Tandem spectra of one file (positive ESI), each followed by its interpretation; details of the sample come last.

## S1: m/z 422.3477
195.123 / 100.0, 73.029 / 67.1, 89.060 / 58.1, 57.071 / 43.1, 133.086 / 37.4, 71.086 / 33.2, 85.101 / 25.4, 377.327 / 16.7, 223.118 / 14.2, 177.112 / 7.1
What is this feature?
Peaks explained: 195.123 C8H19O5+, 73.029 C3H5O2+. C22H48NO6+; most likely C22H44O6 as [M+NH4]+. No structure assigned. Class: Carboxylic acids and derivatives. Estimated probability 0.94. It comes off at 371 s.
Chance of each structure for C22H44O6 [M+NH4]+: CCCCCCCCCCCCCOCCOCCOCCOCCOC=O (in silico) (20%) | something else (80%)

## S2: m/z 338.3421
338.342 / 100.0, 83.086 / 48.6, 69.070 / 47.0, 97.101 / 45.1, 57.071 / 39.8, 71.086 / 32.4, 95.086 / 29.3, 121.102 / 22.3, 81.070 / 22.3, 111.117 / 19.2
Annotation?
Fragment formulas: 97.101 C7H13+, 83.086 C6H11+, 69.070 C5H9+, 57.071 C4H9+. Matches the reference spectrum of FA 22:1 amide: C22H43NO, ion [M+H]+. Compound class: fatty acid amide. It comes off at 369 s.

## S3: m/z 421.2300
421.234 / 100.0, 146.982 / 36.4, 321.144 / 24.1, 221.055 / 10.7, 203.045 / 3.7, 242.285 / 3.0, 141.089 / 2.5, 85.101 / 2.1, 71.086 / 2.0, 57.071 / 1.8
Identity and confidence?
Peaks explained: 321.144 C12H27NaO6P+, 221.055 C6H15NaO5P+, 203.045 C6H13NaO4P+, 146.982 C2H5NaO4P+, 141.089 C6H14NaO2+, 85.101 C6H13+. C18H39NaO7P+; most likely C18H39O7P as [M+Na]+. No structure assigned. Class: Organic phosphoric acids and derivatives. Estimated probability 0.99. It comes off at 318 s.
Chance of each structure for C18H39O7P [M+Na]+: Tri(butoxyethyl)phosphate, CCCCOCCOP(=O)(OCCOCCCC)OCCOCCCC (17%) | something else (83%)

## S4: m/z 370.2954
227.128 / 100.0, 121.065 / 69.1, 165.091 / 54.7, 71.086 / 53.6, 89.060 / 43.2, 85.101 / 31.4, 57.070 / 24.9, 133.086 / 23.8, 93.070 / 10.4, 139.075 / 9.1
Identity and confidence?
C21H40NO4+; most likely C21H36O4 as [M+NH4]+. No structure assigned. Class: Phenol ethers. Estimated probability 0.97. It comes off at 326 s.
Chance of each structure for C21H36O4 [M+NH4]+: CCCCCCC(C)(C)c1ccc(OCCOCCOCCO)cc1 (30%) | something else (70%)

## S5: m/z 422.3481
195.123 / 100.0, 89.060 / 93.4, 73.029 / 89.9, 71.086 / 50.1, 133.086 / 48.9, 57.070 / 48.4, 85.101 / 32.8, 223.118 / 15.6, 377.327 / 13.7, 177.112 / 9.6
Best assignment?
C22H48NO6+; most likely C22H44O6 as [M+NH4]+. No structure assigned. Class: Carboxylic acids and derivatives. Estimated probability 0.94. It comes off at 342 s.
Chance of each structure for C22H44O6 [M+NH4]+: CCCCCCCCCCCCCOCCOCCOCCOCCOC=O (in silico) (20%) | something else (80%)

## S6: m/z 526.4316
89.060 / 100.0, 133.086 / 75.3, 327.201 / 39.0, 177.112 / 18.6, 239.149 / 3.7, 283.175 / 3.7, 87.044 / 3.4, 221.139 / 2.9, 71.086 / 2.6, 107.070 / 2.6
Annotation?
C27H60NO8+; most likely C27H56O8 as [M+NH4]+. No structure assigned. Class: Organooxygen compounds. Estimated probability 0.99. It comes off at 334 s.
Chance of each structure for C27H56O8 [M+NH4]+: CCCCCCCCCCCCCOCCOCCOCCOCCOCCOCCOCCO (19%) | CCCCCCCCCCCC(C)OCCOCCOCCOCCOCCOCCOCCO (in silico) (10%) | something else (71%)

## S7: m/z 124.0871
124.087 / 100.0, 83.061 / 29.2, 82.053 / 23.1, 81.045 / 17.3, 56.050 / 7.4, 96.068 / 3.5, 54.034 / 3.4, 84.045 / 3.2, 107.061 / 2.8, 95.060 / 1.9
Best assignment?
Fragment formulas: 83.061 C4H7N2+, 81.045 C4H5N2+. Ion formula C6H10N3+; adduct and structure open. Estimated probability 1.00. It comes off at 352 s.

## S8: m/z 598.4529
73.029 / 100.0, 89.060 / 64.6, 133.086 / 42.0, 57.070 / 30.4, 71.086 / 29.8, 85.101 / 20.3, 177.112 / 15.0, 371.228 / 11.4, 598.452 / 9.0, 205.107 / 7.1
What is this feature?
Main product ions: 133.086 C6H13O3+, 89.060 C4H9O2+, 73.029 C3H5O2+. C30H64NO10+; most likely C30H60O10 as [M+NH4]+. No structure assigned. Class: Carboxylic acids and derivatives. Estimated probability 0.99. It comes off at 338 s.
Chance of each structure for C30H60O10 [M+NH4]+: CCCCCCCCCCCCCOCCOCCOCCOCCOCCOCCOCCOCCOC=O (in silico) (18%) | CCCCCCCCCCCCCOCCOCCOCCOCCOCCOCCOCCOCCC(=O)O (4%) | something else (78%)

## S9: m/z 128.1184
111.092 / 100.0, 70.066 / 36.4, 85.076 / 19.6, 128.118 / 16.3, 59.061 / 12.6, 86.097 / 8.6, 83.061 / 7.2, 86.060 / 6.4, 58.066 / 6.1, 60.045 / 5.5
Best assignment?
Fragments: 111.092 C6H11N2+, 85.076 C4H9N2+, 70.066 C4H8N+, 59.061 C2H7N2+. Ion formula C6H14N3+; adduct and structure open. Estimated probability 1.00. It comes off at 373 s.
Chance of each structure for C6H13N3 [M+H]+: 2-(2-methyl-4,5-dihydroimidazol-1-yl)ethanamine, CC1=NCCN1CCN (10%) | something else (90%)

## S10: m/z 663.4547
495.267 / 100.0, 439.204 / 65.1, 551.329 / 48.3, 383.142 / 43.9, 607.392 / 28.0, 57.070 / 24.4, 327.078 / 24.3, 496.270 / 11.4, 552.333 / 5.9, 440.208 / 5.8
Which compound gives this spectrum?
Main product ions: 607.392 C38H56O4P+, 551.329 C34H48O4P+, 495.267 C30H40O4P+, 439.204 C26H32O4P+, 383.142 C22H24O4P+, 327.078 C18H16O4P+. [M+H]+, C42H63O4P, CC(C)(C)c1ccc(OP(=O)(Oc2ccc(C(C)(C)C)cc2C(C)(C)C)Oc2ccc(C(C)(C)C)cc2C(C)(C)C)c(C(C)(C)C)c1, Tris(2,4-di-tert-butylphenyl)phosphate [level 2]. (Organic acids and derivatives > Organic phosphoric acids and derivatives). It comes off at 355 s.

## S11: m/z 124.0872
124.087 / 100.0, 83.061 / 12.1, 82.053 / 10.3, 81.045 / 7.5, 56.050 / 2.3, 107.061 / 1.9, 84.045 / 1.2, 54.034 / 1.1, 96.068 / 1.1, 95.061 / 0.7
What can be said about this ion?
Fragment formulas: 107.061 C6H7N2+, 95.061 C5H7N2+, 83.061 C4H7N2+, 81.045 C4H5N2+, 56.050 C3H6N+, 54.034 C3H4N+. Ion formula C6H10N3+; adduct and structure open. Estimated probability 1.00. It comes off at 374 s.

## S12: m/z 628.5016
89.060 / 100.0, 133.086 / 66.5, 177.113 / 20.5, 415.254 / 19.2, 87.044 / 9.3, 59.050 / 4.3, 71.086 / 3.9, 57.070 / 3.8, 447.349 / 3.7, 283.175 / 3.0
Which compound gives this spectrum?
Main product ions: 415.254 C18H39O10+, 177.113 C8H17O4+, 133.086 C6H13O3+, 89.060 C4H9O2+, 87.044 C4H7O2+, 59.050 C3H7O+. C32H70NO10+; most likely C32H66O10 as [M+NH4]+. No structure assigned. Class: Organooxygen compounds. Estimated probability 0.96. It comes off at 340 s.
Chance of each structure for C32H66O10 [M+NH4]+: CCCCCCCCCCCCCCOCCOCCOCCOCCOCCOCCOCCOCCOCCO (50%) | something else (50%)

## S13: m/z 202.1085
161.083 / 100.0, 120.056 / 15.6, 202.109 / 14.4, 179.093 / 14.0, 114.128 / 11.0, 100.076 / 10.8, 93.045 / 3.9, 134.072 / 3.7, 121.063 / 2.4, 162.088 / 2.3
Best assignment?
Fragments: 161.083 C8H9N4+, 120.056 C6H6N3+. Ion formula C10H12N5+; adduct and structure open. Estimated probability 1.00. It comes off at 381 s.

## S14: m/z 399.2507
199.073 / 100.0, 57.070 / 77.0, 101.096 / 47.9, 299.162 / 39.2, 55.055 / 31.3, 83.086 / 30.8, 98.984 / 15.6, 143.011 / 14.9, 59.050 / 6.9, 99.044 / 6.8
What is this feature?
Assigned ions: 299.162 C12H28O6P+, 199.073 C6H16O5P+, 101.096 C6H13O+, 83.086 C6H11+, 57.070 C4H9+, 55.055 C4H7+. Tri(butoxyethyl)phosphate, CCCCOCCOP(=O)(OCCOCCCC)OCCOCCCC; C18H39O7P, [M+H]+. No standard was run. Class: Organic phosphoric acids and derivatives. Estimated probability 0.97. It comes off at 317 s.
Chance of each structure for C18H39O7P [M+H]+: Tri(butoxyethyl)phosphate, CCCCOCCOP(=O)(OCCOCCCC)OCCOCCCC (97%) | something else (3%)

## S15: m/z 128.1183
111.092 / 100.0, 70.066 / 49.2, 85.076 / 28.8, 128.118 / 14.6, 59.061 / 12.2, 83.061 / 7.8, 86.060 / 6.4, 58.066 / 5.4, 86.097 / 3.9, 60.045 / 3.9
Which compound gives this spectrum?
Assigned ions: 111.092 C6H11N2+, 70.066 C4H8N+. Ion formula C6H14N3+; adduct and structure open. Estimated probability 1.00. It comes off at 350 s.
Chance of each structure for C6H13N3 [M+H]+: 2-(2-methyl-4,5-dihydroimidazol-1-yl)ethanamine, CC1=NCCN1CCN (10%) | something else (90%)

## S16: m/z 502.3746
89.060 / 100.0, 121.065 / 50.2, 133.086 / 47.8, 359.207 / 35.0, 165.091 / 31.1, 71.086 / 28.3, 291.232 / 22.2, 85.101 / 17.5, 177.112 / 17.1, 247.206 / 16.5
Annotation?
Assigned ions: 359.207 C18H31O7+, 247.206 C17H27O+, 165.091 C10H13O2+, 121.065 C8H9O+, 85.101 C6H13+, 71.086 C5H11+. Ion formula C27H52NO7+; adduct and structure open. Class: Benzene and substituted derivatives. Estimated probability 1.00. It comes off at 325 s.

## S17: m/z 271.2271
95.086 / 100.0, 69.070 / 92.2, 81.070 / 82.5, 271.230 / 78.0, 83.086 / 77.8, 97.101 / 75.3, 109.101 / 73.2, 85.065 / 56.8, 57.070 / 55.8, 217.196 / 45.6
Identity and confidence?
Assigned ions: 95.086 C7H11+, 81.070 C6H9+, 69.070 C5H9+. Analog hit: FA 18:2;O | [M+H]+ | delta -26.0157 | -C2H2. That gives C16H30O3 ([M+H]+). Probably C2H2 fewer; the site is not known. Treat the relationship as a lead only. It comes off at 312 s.

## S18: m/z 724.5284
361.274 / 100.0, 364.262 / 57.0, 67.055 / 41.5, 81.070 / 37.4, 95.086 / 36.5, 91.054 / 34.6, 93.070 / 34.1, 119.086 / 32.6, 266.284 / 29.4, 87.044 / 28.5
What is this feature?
Main product ions: 364.262 C18H39NO4P+, 361.274 C23H37O3+, 95.086 C7H11+, 91.054 C7H7+, 81.070 C6H9+, 67.055 C5H7+. Ion formula C41H75NO7P+; adduct and structure open. Class: Glycerophospholipids. Estimated probability 1.00. It comes off at 360 s.

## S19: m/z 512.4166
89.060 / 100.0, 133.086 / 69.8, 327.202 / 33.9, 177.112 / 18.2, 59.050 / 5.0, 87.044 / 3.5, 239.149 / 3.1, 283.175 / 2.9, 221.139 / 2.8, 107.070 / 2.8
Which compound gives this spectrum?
Fragments: 133.086 C6H13O3+, 89.060 C4H9O2+. C26H58NO8+; most likely C26H54O8 as [M+NH4]+. No structure assigned. Class: Organooxygen compounds. Estimated probability 0.96. It comes off at 326 s.
Chance of each structure for C26H54O8 [M+NH4]+: Dodecylheptaglycol, CCCCCCCCCCCCOCCOCCOCCOCCOCCOCCOCCO (30%) | CCCCCCCCCCC(C)OCCOCCOCCOCCOCCOCCOCCO (in silico) (5%) | something else (65%)

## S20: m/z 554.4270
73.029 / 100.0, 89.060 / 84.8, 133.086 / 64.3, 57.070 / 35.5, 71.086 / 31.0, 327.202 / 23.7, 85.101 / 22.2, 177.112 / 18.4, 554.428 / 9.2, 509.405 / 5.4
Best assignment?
Fragment formulas: 133.086 C6H13O3+, 89.060 C4H9O2+, 73.029 C3H5O2+, 57.070 C4H9+. C28H60NO9+; most likely C28H56O9 as [M+NH4]+. No structure assigned. Estimated probability 0.97. It comes off at 340 s.
Chance of each structure for C28H56O9 [M+NH4]+: CCCCCCCCCCCCCC(=O)OCCOCCOCCOCCOCCOCCOCCO (15%) | something else (85%)

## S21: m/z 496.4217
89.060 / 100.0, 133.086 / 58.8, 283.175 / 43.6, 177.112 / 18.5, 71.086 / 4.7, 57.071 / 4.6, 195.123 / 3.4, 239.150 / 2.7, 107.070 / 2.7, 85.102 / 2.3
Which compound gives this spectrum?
Fragment formulas: 283.175 C12H27O7+, 71.086 C5H11+, 57.071 C4H9+. C26H58NO7+; most likely C26H54O7 as [M+NH4]+. No structure assigned. Class: Organooxygen compounds. Estimated probability 0.91. It comes off at 342 s.
Chance of each structure for C26H54O7 [M+NH4]+: 3,6,9,12,15,18-Hexaoxadotriacontan-1-ol, CCCCCCCCCCCCCCOCCOCCOCCOCCOCCOCCO (30%) | CCCCCCCCCCCCC(C)OCCOCCOCCOCCOCCOCCO (in silico) (7%) | something else (63%)

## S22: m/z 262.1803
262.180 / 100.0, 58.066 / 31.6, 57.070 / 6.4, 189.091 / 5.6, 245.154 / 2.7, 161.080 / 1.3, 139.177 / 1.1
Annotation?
Peaks explained: 245.154 C16H21O2+, 189.091 C12H13O2+, 58.066 C3H8N+, 57.070 C4H9+. Ion formula C16H24NO2+; adduct and structure open. Estimated probability 1.00. It comes off at 369 s.

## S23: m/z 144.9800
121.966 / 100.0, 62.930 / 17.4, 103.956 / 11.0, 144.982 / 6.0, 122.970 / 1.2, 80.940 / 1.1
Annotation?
Unknown. It comes off at 365 s.

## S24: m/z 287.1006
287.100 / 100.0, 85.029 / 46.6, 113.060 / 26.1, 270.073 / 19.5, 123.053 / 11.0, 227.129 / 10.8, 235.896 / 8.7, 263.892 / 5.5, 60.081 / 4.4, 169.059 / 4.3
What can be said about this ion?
Assigned ions: 270.073 C13H13NNaO4+, 123.053 C4H8N2NaO+, 113.060 C6H9O2+, 85.029 C4H5O2+. Phenylacetylglutamine, NC(=O)CCC(NC(=O)Cc1ccccc1)C(=O)O; C13H16N2O4, [M+Na]+. No standard was run. Class: Carboxylic acids and derivatives. Estimated probability 0.92. It comes off at 345 s.
Chance of each structure for C13H16N2O4 [M+Na]+: Phenylacetylglutamine, NC(=O)CCC(NC(=O)Cc1ccccc1)C(=O)O (92%) | something else (8%)

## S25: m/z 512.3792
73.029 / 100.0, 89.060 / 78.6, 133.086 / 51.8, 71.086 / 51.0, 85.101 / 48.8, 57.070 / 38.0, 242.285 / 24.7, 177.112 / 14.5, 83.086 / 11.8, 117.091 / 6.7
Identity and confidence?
Assigned ions: 133.086 C6H13O3+, 89.060 C4H9O2+, 73.029 C3H5O2+, 71.086 C5H11+. Ion formula C25H54NO9+; adduct and structure open. Class: Carboxylic acids and derivatives. Estimated probability 0.91. It comes off at 319 s.

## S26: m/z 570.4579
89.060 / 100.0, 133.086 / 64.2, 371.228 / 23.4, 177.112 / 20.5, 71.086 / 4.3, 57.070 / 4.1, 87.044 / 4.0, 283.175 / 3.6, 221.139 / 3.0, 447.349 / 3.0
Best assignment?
C29H64NO9+; most likely C29H60O9 as [M+NH4]+. No structure assigned. Class: Organooxygen compounds. Estimated probability 0.96. It comes off at 334 s.
Chance of each structure for C29H60O9 [M+NH4]+: CCCCCCCCCCCC(C)OCCOCCOCCOCCOCCOCCOCCOCCO (26%) | CCCCCCCCCCCCCOCCOCCOCCOCCOCCOCCOCCOCCO (14%) | CCCCCCCCCCC(CC)OCCOCCOCCOCCOCCOCCOCCOCCO (in silico) (4%) | CCCCCCC(CCCCCC)OCCOCCOCCOCCOCCOCCOCCOCCO (in silico) (3%) | something else (53%)

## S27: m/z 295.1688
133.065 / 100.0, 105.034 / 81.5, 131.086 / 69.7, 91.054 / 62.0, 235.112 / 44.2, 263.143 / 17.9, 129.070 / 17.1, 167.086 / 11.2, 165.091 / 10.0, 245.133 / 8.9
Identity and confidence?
Fragments: 263.143 C19H19O+, 235.112 C17H15O+, 133.065 C9H9O+, 131.086 C10H11+, 105.034 C7H5O+, 91.054 C7H7+. C20H23O2+; most likely C20H22O2 as [M+H]+. No structure assigned. Estimated probability 0.92. It comes off at 320 s.

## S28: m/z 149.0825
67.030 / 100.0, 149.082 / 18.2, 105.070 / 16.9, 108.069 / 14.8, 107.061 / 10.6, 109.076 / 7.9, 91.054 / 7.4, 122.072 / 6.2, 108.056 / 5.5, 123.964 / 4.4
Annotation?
Main product ions: 107.061 C6H7N2+, 67.030 C3H3N2+. Ion formula C7H9N4+; adduct and structure open. Estimated probability 1.00. It comes off at 355 s.

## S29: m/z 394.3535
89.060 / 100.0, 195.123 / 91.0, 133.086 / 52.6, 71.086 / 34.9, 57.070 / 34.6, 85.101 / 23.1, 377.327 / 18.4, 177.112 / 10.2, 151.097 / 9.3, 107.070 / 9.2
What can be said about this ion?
Fragment formulas: 195.123 C8H19O5+, 71.086 C5H11+, 57.070 C4H9+. C21H48NO5+; most likely C21H44O5 as [M+NH4]+. No structure assigned. Class: Organooxygen compounds. Estimated probability 0.99. It comes off at 333 s.
Chance of each structure for C21H44O5 [M+NH4]+: 2-[2-[2-(2-tridecoxyethoxy)ethoxy]ethoxy]ethanol, CCCCCCCCCCCCCOCCOCCOCCOCCO (30%) | 2-[2-[2-[2-(11-methyldodecoxy)ethoxy]ethoxy]ethoxy]ethanol, CC(C)CCCCCCCCCCOCCOCCOCCOCCO (5%) | something else (65%)

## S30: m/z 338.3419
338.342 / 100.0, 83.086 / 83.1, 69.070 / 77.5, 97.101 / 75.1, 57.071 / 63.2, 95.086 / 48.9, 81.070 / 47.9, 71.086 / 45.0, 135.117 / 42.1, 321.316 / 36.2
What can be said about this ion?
Assigned ions: 97.101 C7H13+, 83.086 C6H11+, 69.070 C5H9+, 57.071 C4H9+. Ion formula C22H44NO+; adduct and structure open. Class: Fatty Acyls. Estimated probability 1.00. It comes off at 348 s.

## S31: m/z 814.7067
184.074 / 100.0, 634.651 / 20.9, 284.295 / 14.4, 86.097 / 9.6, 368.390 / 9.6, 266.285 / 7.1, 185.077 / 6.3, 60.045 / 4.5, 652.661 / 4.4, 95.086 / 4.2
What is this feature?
No confident match or formula. It comes off at 337 s.

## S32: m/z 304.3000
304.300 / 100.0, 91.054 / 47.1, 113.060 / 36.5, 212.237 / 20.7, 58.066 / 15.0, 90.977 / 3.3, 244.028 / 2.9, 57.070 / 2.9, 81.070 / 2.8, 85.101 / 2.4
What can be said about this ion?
[M]+ of C21H38N: Benzododecinium, CCCCCCCCCCCC[N+](C)(C)Cc1ccccc1, or an isomer much like it. Class: Benzene and substituted derivatives. Estimated probability 0.95. It comes off at 313 s.
Chance of each structure for C21H38N [M]+: Benzododecinium, CCCCCCCCCCCC[N+](C)(C)Cc1ccccc1 (95%) | something else (5%)

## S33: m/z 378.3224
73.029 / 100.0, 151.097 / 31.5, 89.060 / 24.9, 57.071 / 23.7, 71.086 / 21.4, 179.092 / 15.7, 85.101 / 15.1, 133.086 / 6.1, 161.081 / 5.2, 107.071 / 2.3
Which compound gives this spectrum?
Main product ions: 151.097 C6H15O4+, 73.029 C3H5O2+, 57.071 C4H9+. C20H44NO5+; most likely C20H40O5 as [M+NH4]+. No structure assigned. Estimated probability 0.97. It comes off at 345 s.
Chance of each structure for C20H40O5 [M+NH4]+: CCCCCCCCCCCCCOCCOCCOCCOC=O (in silico) (17%) | something else (83%)

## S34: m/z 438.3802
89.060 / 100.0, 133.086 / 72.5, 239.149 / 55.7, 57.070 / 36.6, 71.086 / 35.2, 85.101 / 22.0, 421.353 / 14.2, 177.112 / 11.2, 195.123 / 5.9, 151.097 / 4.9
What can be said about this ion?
Fragment formulas: 421.353 C23H49O6+, 239.149 C10H23O6+, 195.123 C8H19O5+, 85.101 C6H13+, 71.086 C5H11+, 57.070 C4H9+. C23H52NO6+; most likely C23H48O6 as [M+NH4]+. No structure assigned. Class: Organooxygen compounds. Estimated probability 0.99. It comes off at 331 s.
Chance of each structure for C23H48O6 [M+NH4]+: 2-[2-[2-[2-(2-tridecoxyethoxy)ethoxy]ethoxy]ethoxy]ethanol, CCCCCCCCCCCCCOCCOCCOCCOCCOCCO (30%) | something else (70%)

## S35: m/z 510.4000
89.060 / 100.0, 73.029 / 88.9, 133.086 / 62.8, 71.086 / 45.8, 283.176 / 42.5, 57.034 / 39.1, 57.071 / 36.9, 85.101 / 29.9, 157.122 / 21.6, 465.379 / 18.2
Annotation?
C26H56NO8+; most likely C26H52O8 as [M+NH4]+. No structure assigned. Class: Carboxylic acids and derivatives. Estimated probability 0.95. It comes off at 374 s.
Chance of each structure for C26H52O8 [M+NH4]+: CCCCCCCCCCCCCOCCOCCOCCOCCOCCOCCOC=O (in silico) (5%) | CCCCCCCCCCCCCC(=O)OCCOCCOCCOCCOCCOCCO (5%) | something else (90%)

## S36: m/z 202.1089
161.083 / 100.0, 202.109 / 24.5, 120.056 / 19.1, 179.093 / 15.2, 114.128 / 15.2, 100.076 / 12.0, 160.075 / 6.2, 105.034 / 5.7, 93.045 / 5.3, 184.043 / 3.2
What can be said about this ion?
Peaks explained: 161.083 C8H9N4+, 120.056 C6H6N3+, 93.045 C5H5N2+. Ion formula C10H12N5+; adduct and structure open. Estimated probability 1.00. It comes off at 356 s.

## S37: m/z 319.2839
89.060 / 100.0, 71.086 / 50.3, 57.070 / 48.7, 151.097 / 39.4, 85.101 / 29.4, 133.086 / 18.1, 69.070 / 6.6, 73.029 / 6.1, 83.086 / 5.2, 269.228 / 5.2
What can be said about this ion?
Fragments: 151.097 C6H15O4+, 85.101 C6H13+, 71.086 C5H11+, 57.070 C4H9+. Level 2: Triethylene Glycol Monododecyl Ether | C18H38O4 | [M+H]+ | C(O)COCCOCCOCCCCCCCCCCCC The spectrum does not place double bonds or branches. It comes off at 331 s.

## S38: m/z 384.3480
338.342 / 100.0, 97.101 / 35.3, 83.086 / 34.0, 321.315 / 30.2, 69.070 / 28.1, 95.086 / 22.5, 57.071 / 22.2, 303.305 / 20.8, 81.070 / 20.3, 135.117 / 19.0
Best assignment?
Main product ions: 338.342 C22H44NO+, 97.101 C7H13+. C23H46NO3+; most likely C23H45NO3 as [M+H]+. No structure assigned. Estimated probability 0.96. It comes off at 348 s.
Chance of each structure for C23H45NO3 [M+H]+: 23-amino-23-oxotricosanoic acid, NC(=O)CCCCCCCCCCCCCCCCCCCCCC(=O)O (14%) | something else (86%)

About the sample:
Species: Homo sapiens
Acquired on: Q Exactive
Preparation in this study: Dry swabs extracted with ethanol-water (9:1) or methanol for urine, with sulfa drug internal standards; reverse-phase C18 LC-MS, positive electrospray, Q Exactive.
Clinical group: healthy
Method: C18 positive ESI, Q Exactive
Material: urine
Extract: methanol
Title: Amerindians UrbanizationGradient
